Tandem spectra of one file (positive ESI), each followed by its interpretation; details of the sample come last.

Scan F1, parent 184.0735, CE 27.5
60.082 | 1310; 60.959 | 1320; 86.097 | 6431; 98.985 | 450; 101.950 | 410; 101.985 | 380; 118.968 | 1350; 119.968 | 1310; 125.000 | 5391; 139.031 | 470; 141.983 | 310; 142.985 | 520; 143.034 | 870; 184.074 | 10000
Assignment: The ion is C5H15NO4P+. Estimated probability 1.00.
Annotated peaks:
184.074 = C5H15NO4P+ (precursor)
125.000 = C2H6O4P+ (C3H9N lost)
98.985 = H4O4P+ (C5H11N lost)
86.097 = C5H12N+ (H3PO4 lost)
60.082 = C3H10N+ (C2H5O4P lost)

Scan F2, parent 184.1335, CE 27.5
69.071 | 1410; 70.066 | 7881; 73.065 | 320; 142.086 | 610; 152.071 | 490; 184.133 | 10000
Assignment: The ion is C10H18NO2+. Estimated probability 0.99.
Annotated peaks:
184.133 = C10H18NO2+ (precursor)
142.086 = C7H12NO2+ (C3H6 lost)
73.065 = C4H9O+ (C6H9NO lost)
70.066 = C4H8N+ (C6H10O2 lost)
69.071 = C5H9+ (C5H9NO2 lost)

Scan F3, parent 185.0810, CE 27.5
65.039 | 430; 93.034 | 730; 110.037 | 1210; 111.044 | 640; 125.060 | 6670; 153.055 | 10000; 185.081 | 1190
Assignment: Formula C9H12O4, ion [M+H]+. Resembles 3,4,5-Trimethoxyphenol (COc1cc(O)cc(OC)c1OC) but not peak for peak; possibly an isomer.
Annotated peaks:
185.081 = C9H13O4+ (precursor)
153.055 = C8H9O3+ (CH4O lost)
125.060 = C7H9O2+ (C2H4O2 lost)
111.044 = C6H7O2+ (C3H6O2 lost)
110.037 = C6H6O2+•

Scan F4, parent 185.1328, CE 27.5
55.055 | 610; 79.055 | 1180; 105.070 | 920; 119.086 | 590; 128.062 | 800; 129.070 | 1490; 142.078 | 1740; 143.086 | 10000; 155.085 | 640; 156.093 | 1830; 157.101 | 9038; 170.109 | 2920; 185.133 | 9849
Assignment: The ion is C14H17+. Estimated probability 1.00.
Annotated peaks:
185.133 = C14H17+ (precursor)
170.109 = C13H14+•
157.101 = C12H13+ (C2H4 lost)
156.093 = C12H12+•
155.085 = C12H11+ (C2H6 lost)
143.086 = C11H11+ (C3H6 lost)
142.078 = C11H10+•
129.070 = C10H9+ (C4H8 lost)
119.086 = C9H11+ (C5H6 lost)
105.070 = C8H9+ (C6H8 lost)
79.055 = C6H7+ (C8H10 lost)
55.055 = C4H7+ (C10H10 lost)
Ranked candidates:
0.30 Chamazulene, CCc1ccc(C)c2ccc(C)c-2c1 as [M+H]+
0.04 CC1=CC2=C(C)C3(CC3)C(C)C(O)C2=C1 as [M+H-H2O]+
0.66 not listed

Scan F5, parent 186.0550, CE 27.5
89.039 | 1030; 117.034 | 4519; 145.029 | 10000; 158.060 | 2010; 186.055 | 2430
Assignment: The ion is C11H8NO2+. Estimated probability 1.00.
Annotated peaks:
186.055 = C11H8NO2+ (precursor)
158.060 = C10H8NO+ (CO lost)
145.029 = C9H5O2+ (C2H3N lost)
117.034 = C8H5O+ (C3H3NO lost)
89.039 = C7H5+ (C4H3NO2 lost)

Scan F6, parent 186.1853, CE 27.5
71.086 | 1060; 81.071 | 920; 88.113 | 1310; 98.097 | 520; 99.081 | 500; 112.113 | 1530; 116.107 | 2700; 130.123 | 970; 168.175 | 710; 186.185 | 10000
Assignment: Likely formula C11H23NO ([M+H]+, ion C11H24NO+). Estimated probability 0.98.
Annotated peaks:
186.185 = C11H24NO+ (precursor)
168.175 = C11H22N+ (H2O lost)
130.123 = C7H16NO+ (C4H8 lost)
116.107 = C6H14NO+ (C5H10 lost)
112.113 = C7H14N+ (C4H10O lost)
99.081 = C6H11O+ (C5H13N lost)
98.097 = C6H12N+ (C5H12O lost)
88.113 = C5H14N+ (C6H10O lost)
81.071 = C6H9+ (C5H15NO lost)
71.086 = C5H11+ (C6H13NO lost)

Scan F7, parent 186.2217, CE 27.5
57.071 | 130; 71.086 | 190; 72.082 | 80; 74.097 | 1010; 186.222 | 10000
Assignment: The ion is C12H28N+. Estimated probability 1.00.
Annotated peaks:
186.222 = C12H28N+ (precursor)
74.097 = C4H12N+ (C8H16 lost)
72.082 = C4H10N+ (C8H18 lost)
71.086 = C5H11+ (C7H17N lost)
57.071 = C4H9+ (C8H19N lost)

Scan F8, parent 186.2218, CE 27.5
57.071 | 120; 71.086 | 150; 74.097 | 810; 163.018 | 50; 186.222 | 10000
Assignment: The ion is C12H28N+. Estimated probability 1.00.
Annotated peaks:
186.222 = C12H28N+ (precursor)
74.097 = C4H12N+ (C8H16 lost)
71.086 = C5H11+ (C7H17N lost)
57.071 = C4H9+ (C8H19N lost)

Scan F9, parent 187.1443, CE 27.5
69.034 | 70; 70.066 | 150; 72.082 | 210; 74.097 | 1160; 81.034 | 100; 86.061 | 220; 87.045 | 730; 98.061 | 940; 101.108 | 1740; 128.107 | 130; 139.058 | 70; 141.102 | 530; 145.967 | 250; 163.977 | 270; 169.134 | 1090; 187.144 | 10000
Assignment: The ion is C9H19N2O2+. Estimated probability 0.98.
Annotated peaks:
187.144 = C9H19N2O2+ (precursor)
169.134 = C9H17N2O+ (H2O lost)
141.102 = C7H13N2O+ (C2H6O lost)
128.107 = C7H14NO+ (C2H5NO lost)
101.108 = C5H13N2+ (C4H6O2 lost)
98.061 = C5H8NO+ (C4H11NO lost)
87.045 = C4H7O2+ (C5H12N2 lost)
86.061 = C4H8NO+ (C5H11NO lost)
81.034 = C5H5O+ (C4H14N2O lost)
74.097 = C4H12N+ (C5H7NO2 lost)
72.082 = C4H10N+ (C5H9NO2 lost)
70.066 = C4H8N+ (C5H11NO2 lost)
69.034 = C4H5O+ (C5H14N2O lost)

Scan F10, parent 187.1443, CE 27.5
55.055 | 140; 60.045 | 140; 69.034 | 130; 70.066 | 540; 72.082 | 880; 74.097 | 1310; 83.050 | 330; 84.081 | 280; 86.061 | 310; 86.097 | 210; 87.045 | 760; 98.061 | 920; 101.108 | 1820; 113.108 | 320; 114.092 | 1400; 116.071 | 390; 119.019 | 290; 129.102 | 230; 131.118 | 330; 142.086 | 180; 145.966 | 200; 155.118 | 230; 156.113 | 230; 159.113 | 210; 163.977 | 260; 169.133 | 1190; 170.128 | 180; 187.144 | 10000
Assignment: The ion is C9H19N2O2+. Estimated probability 0.98.
Annotated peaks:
187.144 = C9H19N2O2+ (precursor)
169.133 = C9H17N2O+ (H2O lost)
159.113 = C7H15N2O2+ (C2H4 lost)
155.118 = C8H15N2O+ (CH4O lost)
142.086 = C7H12NO2+ (C2H7N lost)
131.118 = C6H15N2O+ (C3H4O lost)
129.102 = C6H13N2O+ (C3H6O lost)
116.071 = C5H10NO2+ (C4H9N lost)
114.092 = C6H12NO+ (C3H7NO lost)
113.108 = C6H13N2+ (C3H6O2 lost)
101.108 = C5H13N2+ (C4H6O2 lost)
98.061 = C5H8NO+ (C4H11NO lost)
87.045 = C4H7O2+ (C5H12N2 lost)
86.097 = C5H12N+ (C4H7NO2 lost)
86.061 = C4H8NO+ (C5H11NO lost)
84.081 = C5H10N+ (C4H9NO2 lost)
83.050 = C5H7O+ (C4H12N2O lost)
74.097 = C4H12N+ (C5H7NO2 lost)
72.082 = C4H10N+ (C5H9NO2 lost)
70.066 = C4H8N+ (C5H11NO2 lost)
69.034 = C4H5O+ (C5H14N2O lost)
60.045 = C2H6NO+ (C7H13NO lost)
55.055 = C4H7+ (C5H12N2O2 lost)

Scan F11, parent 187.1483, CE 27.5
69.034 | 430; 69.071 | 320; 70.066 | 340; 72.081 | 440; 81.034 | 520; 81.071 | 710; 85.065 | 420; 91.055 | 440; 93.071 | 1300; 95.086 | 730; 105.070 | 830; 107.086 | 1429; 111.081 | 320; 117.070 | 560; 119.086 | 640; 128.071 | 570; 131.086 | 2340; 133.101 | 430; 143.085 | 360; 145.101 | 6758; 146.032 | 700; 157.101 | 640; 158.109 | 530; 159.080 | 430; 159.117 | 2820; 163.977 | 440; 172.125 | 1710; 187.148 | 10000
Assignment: The ion is C14H19+. Estimated probability 1.00.
Annotated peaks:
187.148 = C14H19+ (precursor)
172.125 = C13H16+•
159.117 = C12H15+ (C2H4 lost)
157.101 = C12H13+ (C2H6 lost)
145.101 = C11H13+ (C3H6 lost)
143.085 = C11H11+ (C3H8 lost)
133.101 = C10H13+ (C4H6 lost)
131.086 = C10H11+ (C4H8 lost)
119.086 = C9H11+ (C5H8 lost)
117.070 = C9H9+ (C5H10 lost)
107.086 = C8H11+ (C6H8 lost)
105.070 = C8H9+ (C6H10 lost)
95.086 = C7H11+ (C7H8 lost)
93.071 = C7H9+ (C7H10 lost)
91.055 = C7H7+ (C7H12 lost)
81.071 = C6H9+ (C8H10 lost)
69.071 = C5H9+ (C9H10 lost)

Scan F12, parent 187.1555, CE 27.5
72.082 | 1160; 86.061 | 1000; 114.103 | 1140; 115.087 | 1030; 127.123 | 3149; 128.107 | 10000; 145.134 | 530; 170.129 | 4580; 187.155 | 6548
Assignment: Likely formula C8H18N4O ([M+H]+, ion C8H19N4O+). Estimated probability 0.99.
Annotated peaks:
187.155 = C8H19N4O+ (precursor)
170.129 = C8H16N3O+ (NH3 lost)
145.134 = C7H17N2O+ (CH2N2 lost)
128.107 = C7H14NO+ (CH5N3 lost)
127.123 = C7H15N2+ (CH4N2O lost)
115.087 = C5H11N2O+ (C3H8N2 lost)
114.103 = C5H12N3+ (C3H7NO lost)
86.061 = C4H8NO+ (C4H11N3 lost)
72.082 = C4H10N+ (C4H9N3O lost)
Ranked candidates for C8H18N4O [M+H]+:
0.38 C3:0 Agmatine, CCC(=O)NCCCCNC(=N)N
0.12 CC(=O)CNCCCCNC(=N)N
0.04 CCC(=O)NC(=N)NCCCCN (in silico)
0.46 not listed

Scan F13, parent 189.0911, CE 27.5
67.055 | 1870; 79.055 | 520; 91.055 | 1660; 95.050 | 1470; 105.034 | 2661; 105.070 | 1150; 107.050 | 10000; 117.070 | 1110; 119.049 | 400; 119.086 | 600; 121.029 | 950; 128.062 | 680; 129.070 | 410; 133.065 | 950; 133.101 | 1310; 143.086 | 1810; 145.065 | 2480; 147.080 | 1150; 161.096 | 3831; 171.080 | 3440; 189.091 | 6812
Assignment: The ion is C12H13O2+. Estimated probability 1.00.
Annotated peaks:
189.091 = C12H13O2+ (precursor)
171.080 = C12H11O+ (H2O lost)
161.096 = C11H13O+ (CO lost)
147.080 = C10H11O+ (C2H2O lost)
145.065 = C10H9O+ (C2H4O lost)
143.086 = C11H11+ (CH2O2 lost)
133.101 = C10H13+ (C2O2 lost)
133.065 = C9H9O+ (C3H4O lost)
129.070 = C10H9+ (C2H4O2 lost)
121.029 = C7H5O2+ (C5H8 lost)
119.086 = C9H11+ (C3H2O2 lost)
119.049 = C8H7O+ (C4H6O lost)
117.070 = C9H9+ (C3H4O2 lost)
107.050 = C7H7O+ (C5H6O lost)
105.070 = C8H9+ (C4H4O2 lost)
105.034 = C7H5O+ (C5H8O lost)
95.050 = C6H7O+ (C6H6O lost)
91.055 = C7H7+ (C5H6O2 lost)
79.055 = C6H7+ (C6H6O2 lost)
67.055 = C5H7+ (C7H6O2 lost)

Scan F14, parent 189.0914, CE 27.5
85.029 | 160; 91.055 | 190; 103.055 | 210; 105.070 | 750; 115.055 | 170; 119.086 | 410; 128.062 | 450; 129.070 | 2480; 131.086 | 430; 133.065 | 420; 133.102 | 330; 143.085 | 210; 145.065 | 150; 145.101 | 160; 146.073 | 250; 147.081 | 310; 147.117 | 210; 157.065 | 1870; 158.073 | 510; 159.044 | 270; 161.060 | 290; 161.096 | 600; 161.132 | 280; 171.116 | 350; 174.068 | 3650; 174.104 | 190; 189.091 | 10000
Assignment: The ion is C12H13O2+. Estimated probability 1.00.
Annotated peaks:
189.091 = C12H13O2+ (precursor)
174.068 = C11H10O2+•
161.096 = C11H13O+ (CO lost)
161.060 = C10H9O2+ (C2H4 lost)
159.044 = C10H7O2+ (C2H6 lost)
158.073 = C11H10O+•
157.065 = C11H9O+ (CH4O lost)
147.081 = C10H11O+ (C2H2O lost)
145.101 = C11H13+ (CO2 lost)
145.065 = C10H9O+ (C2H4O lost)
143.085 = C11H11+ (CH2O2 lost)
133.102 = C10H13+ (C2O2 lost)
133.065 = C9H9O+ (C3H4O lost)
131.086 = C10H11+ (C2H2O2 lost)
129.070 = C10H9+ (C2H4O2 lost)
128.062 = C10H8+•
119.086 = C9H11+ (C3H2O2 lost)
115.055 = C9H7+ (C3H6O2 lost)
105.070 = C8H9+ (C4H4O2 lost)
103.055 = C8H7+ (C4H6O2 lost)
91.055 = C7H7+ (C5H6O2 lost)
85.029 = C4H5O2+ (C8H8 lost)

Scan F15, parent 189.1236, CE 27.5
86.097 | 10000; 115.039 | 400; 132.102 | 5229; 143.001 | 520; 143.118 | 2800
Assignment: Likely formula C8H16N2O3 ([M+H]+, ion C8H17N2O3+). Estimated probability 0.98.
Annotated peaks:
143.118 = C7H15N2O+ (CH2O2 lost)
132.102 = C6H14NO2+ (C2H3NO lost)
115.039 = C5H7O3+ (C3H10N2 lost)
86.097 = C5H12N+ (C3H5NO3 lost)
Ranked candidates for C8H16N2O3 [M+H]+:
0.16 Gly-Ile, CCC(C)C(NC(=O)CN)C(=O)O
0.12 Gly-Leu, CC(C)CC(NC(=O)CN)C(=O)O
0.72 not listed

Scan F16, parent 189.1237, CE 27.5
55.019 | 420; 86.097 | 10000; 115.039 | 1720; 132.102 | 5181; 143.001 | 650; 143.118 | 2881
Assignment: Likely formula C8H16N2O3 ([M+H]+, ion C8H17N2O3+). Likely class: Carboxylic acids and derivatives. Estimated probability 0.96.
Annotated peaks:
143.118 = C7H15N2O+ (CH2O2 lost)
132.102 = C6H14NO2+ (C2H3NO lost)
115.039 = C5H7O3+ (C3H10N2 lost)
86.097 = C5H12N+ (C3H5NO3 lost)
55.019 = C3H3O+ (C5H14N2O2 lost)
Ranked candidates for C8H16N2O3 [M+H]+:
0.15 Gly-Ile, CCC(C)C(NC(=O)CN)C(=O)O
0.12 Gly-Leu, CC(C)CC(NC(=O)CN)C(=O)O
0.73 not listed

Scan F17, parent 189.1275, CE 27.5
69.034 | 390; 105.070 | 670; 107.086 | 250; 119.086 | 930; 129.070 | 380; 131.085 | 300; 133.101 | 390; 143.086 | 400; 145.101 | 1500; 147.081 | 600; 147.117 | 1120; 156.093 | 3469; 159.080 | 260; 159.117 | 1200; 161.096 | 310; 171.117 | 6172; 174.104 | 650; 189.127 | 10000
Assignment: The ion is C13H17O+. Estimated probability 1.00.
Annotated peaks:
189.127 = C13H17O+ (precursor)
174.104 = C12H14O+•
171.117 = C13H15+ (H2O lost)
161.096 = C11H13O+ (C2H4 lost)
159.117 = C12H15+ (CH2O lost)
159.080 = C11H11O+ (C2H6 lost)
156.093 = C12H12+•
147.117 = C11H15+ (C2H2O lost)
147.081 = C10H11O+ (C3H6 lost)
145.101 = C11H13+ (C2H4O lost)
143.086 = C11H11+ (C2H6O lost)
133.101 = C10H13+ (C3H4O lost)
131.085 = C10H11+ (C3H6O lost)
129.070 = C10H9+ (C3H8O lost)
119.086 = C9H11+ (C4H6O lost)
107.086 = C8H11+ (C5H6O lost)
105.070 = C8H9+ (C5H8O lost)
69.034 = C4H5O+ (C9H12 lost)

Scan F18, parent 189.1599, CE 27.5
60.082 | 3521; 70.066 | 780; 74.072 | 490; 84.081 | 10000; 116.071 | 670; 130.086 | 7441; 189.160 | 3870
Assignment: The ion is C9H21N2O2+. Estimated probability 1.00.
Annotated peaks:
189.160 = C9H21N2O2+ (precursor)
130.086 = C6H12NO2+ (C3H9N lost)
116.071 = C5H10NO2+ (C4H11N lost)
84.081 = C5H10N+ (C4H11NO2 lost)
70.066 = C4H8N+ (C5H13NO2 lost)
60.082 = C3H10N+ (C6H11NO2 lost)

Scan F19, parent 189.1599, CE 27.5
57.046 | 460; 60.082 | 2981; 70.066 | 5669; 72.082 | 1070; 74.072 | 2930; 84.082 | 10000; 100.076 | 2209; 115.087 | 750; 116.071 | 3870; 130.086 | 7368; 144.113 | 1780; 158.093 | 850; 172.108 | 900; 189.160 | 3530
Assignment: The ion is C9H21N2O2+. Estimated probability 1.00.
Annotated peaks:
189.160 = C9H21N2O2+ (precursor)
130.086 = C6H12NO2+ (C3H9N lost)
116.071 = C5H10NO2+ (C4H11N lost)
115.087 = C5H11N2O+ (C4H10O lost)
100.076 = C5H10NO+ (C4H11NO lost)
84.082 = C5H10N+ (C4H11NO2 lost)
72.082 = C4H10N+ (C5H11NO2 lost)
70.066 = C4H8N+ (C5H13NO2 lost)
60.082 = C3H10N+ (C6H11NO2 lost)
57.046 = C2H5N2+ (C7H16O2 lost)

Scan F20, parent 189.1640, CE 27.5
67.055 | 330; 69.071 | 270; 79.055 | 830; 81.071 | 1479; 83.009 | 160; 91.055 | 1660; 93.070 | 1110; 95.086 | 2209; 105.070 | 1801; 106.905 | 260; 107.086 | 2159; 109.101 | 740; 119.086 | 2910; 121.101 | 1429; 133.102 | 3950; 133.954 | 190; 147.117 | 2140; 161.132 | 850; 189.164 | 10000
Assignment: The ion is C14H21+. Estimated probability 1.00.
Annotated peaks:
189.164 = C14H21+ (precursor)
161.132 = C12H17+ (C2H4 lost)
147.117 = C11H15+ (C3H6 lost)
133.102 = C10H13+ (C4H8 lost)
121.101 = C9H13+ (C5H8 lost)
119.086 = C9H11+ (C5H10 lost)
109.101 = C8H13+ (C6H8 lost)
107.086 = C8H11+ (C6H10 lost)
105.070 = C8H9+ (C6H12 lost)
95.086 = C7H11+ (C7H10 lost)
93.070 = C7H9+ (C7H12 lost)
91.055 = C7H7+ (C7H14 lost)
81.071 = C6H9+ (C8H12 lost)
79.055 = C6H7+ (C8H14 lost)
69.071 = C5H9+ (C9H12 lost)
67.055 = C5H7+ (C9H14 lost)

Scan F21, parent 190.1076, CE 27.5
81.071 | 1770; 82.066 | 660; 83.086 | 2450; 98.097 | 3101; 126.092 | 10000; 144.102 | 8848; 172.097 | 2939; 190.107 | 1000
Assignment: The ion is C8H16NO4+. Estimated probability 1.00.
Annotated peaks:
190.107 = C8H16NO4+ (precursor)
172.097 = C8H14NO3+ (H2O lost)
144.102 = C7H14NO2+ (CH2O2 lost)
126.092 = C7H12NO+ (CH2O2 + H2O lost)
98.097 = C6H12N+ (C2H4O4 lost)
83.086 = C6H11+ (C2H5NO4 lost)
82.066 = C5H8N+ (C3H8O4 lost)
81.071 = C6H9+ (C2H7NO4 lost)

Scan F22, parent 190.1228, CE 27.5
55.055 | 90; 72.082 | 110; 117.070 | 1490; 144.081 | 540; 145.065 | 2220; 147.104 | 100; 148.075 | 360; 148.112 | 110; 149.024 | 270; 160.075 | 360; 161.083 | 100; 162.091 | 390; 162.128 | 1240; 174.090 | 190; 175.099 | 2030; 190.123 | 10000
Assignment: The ion is C12H16NO+. Estimated probability 0.99.
Annotated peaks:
190.123 = C12H16NO+ (precursor)
175.099 = C11H13NO+•
162.128 = C11H16N+ (CO lost)
162.091 = C10H12NO+ (C2H4 lost)
160.075 = C10H10NO+ (C2H6 lost)
148.112 = C10H14N+ (C2H2O lost)
148.075 = C9H10NO+ (C3H6 lost)
145.065 = C10H9O+ (C2H7N lost)
144.081 = C10H10N+ (C2H6O lost)
117.070 = C9H9+ (C3H7NO lost)
72.082 = C4H10N+ (C8H6O lost)
55.055 = C4H7+ (C8H9NO lost)

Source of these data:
Source given for the study: Selaginella moellendorffii
Mass spectrometer: Q Exactive
Data set: Reference metabolome of Selaginella moellendorffii, several tissues, redundant spectra removed
